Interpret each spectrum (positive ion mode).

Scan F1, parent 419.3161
**top [50-100%]** 149.023 [C8H5O3+]; 85.101 [C6H13+]
**mid [5-20%]** 293.175 [C17H25O4+ (loss of C9H18)]; 275.164 [C17H23O3+ (loss of C9H20O)]; 167.034 [C8H7O4+]; 127.148 [C9H19+]
**low [0-5%]** 156.875; 150.949
Assignment: The ion is C26H43O4+. Class: Benzene and substituted derivatives. (p = 0.99). Elutes at 8.7 min.

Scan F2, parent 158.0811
**top [50-100%]** 112.076 [C6H10NO+ (loss of CH2O2)]; 84.044 [C4H6NO+ (loss of C3H6O2)]
**high [20-50%]** 158.081 [C7H12NO3+ (precursor)]; 112.112; 102.091 [C5H12NO+ (loss of C2O2)]
**mid [5-20%]** 130.065; 100.076 [C5H10NO+ (loss of C2H2O2)]; 98.060 [C5H8NO+ (loss of C2H4O2)]; 86.096 [C5H12N+ (loss of C2O3)]; 84.081 [C5H10N+ (loss of C2H2O3)]
Assignment: The ion is C7H12NO3+. (p = 1.00). Elutes at 8.7 min.
Structure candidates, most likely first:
2-(ethylamino)pentanedioic acid, CCNC(CCC(=O)O)C(=O)O as [M+H-H2O]+, p=10%
1-ethyl-5-oxopyrrolidine-2-carboxylic acid, CCN1C(=O)CCC1C(=O)O as [M+H]+, p=6%
not listed, p=84%

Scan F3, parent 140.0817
**top [50-100%]** 98.071 [C4H8N3+ (loss of C2H2O)]
**high [20-50%]** 122.071 [C6H8N3+ (loss of H2O)]
**mid [5-20%]** 140.082 [C6H10N3O+ (precursor)]; 112.039; 99.055 [C4H7N2O+ (loss of C2H3N)]; 95.060 [C5H7N2+ (loss of CH3NO)]; 81.045 [C4H5N2+ (loss of C2H5NO)]
**low [0-5%]** 116.972; 108.068; 82.065 [C5H8N+ (loss of CH2N2O)]
Assignment: The ion is C6H10N3O+. Class: Organonitrogen compounds. (p = 1.00). Elutes at 8.7 min.

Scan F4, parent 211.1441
**top [50-100%]** 211.144 [C11H19N2O2+ (precursor)]
**mid [5-20%]** 183.149 [C10H19N2O+ (loss of CO)]; 86.096 [C5H12N+ (loss of C6H7NO2)]
**low [0-5%]** 193.122; 183.113 [C9H15N2O2+ (loss of C2H4)]; 181.231; 179.093; 178.787; 166.086 [C9H12NO2+ (loss of C2H7N)]; 98.060 [C5H8NO+ (loss of C6H11NO)]
Assignment: The ion is C11H19N2O2+. (p = 0.99). Elutes at 8.7 min.

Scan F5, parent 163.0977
**top [50-100%]** 163.098 [C8H11N4+ (precursor)]; 122.071 [C6H8N3+ (loss of C2H3N)]
**high [20-50%]** 140.082; 89.060; 81.045 [C4H5N2+ (loss of C4H6N2)]
**mid [5-20%]** 136.087 [C7H10N3+ (loss of HCN)]; 123.079 [C6H9N3+•]; 107.070; 82.052
**low [0-5%]** 135.056
Assignment: The ion is C8H11N4+. (p = 1.00). Elutes at 8.7 min.

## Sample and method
Acquired on: Orbitrap Fusion
Run type: standard
Method: positive mode, Orbitrap Fusion
Material: globomycin standard
Dataset: Globomycin standard mass spectrums positive and negative mode MS and MS/MS
